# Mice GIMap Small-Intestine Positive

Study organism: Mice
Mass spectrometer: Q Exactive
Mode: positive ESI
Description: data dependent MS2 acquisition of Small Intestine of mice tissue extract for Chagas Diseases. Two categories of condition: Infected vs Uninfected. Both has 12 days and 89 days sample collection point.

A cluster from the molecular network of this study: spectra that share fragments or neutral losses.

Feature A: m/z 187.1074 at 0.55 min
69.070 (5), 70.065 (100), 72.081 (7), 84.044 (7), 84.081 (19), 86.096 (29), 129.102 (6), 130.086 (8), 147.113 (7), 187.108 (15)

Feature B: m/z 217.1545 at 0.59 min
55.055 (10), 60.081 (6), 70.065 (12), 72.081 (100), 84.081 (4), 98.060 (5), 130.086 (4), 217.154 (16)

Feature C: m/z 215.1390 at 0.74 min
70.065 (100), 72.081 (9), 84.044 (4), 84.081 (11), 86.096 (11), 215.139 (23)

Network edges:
A to C: +28.032, +C2H4
C to B: +2.016, +H2

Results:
C: C10H18N2O3, seen as [M+H]+. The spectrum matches H-Pro-Val-OH, C(=O)(NC(C(=O)O)C(C)C)C1CCCN1 (MSI level 2).
A: The ion is C8H15N2O3+.
B: C10H21N2O3+; most likely C10H20N2O3 as [M+H]+. No structure assigned. Estimated probability 0.96.
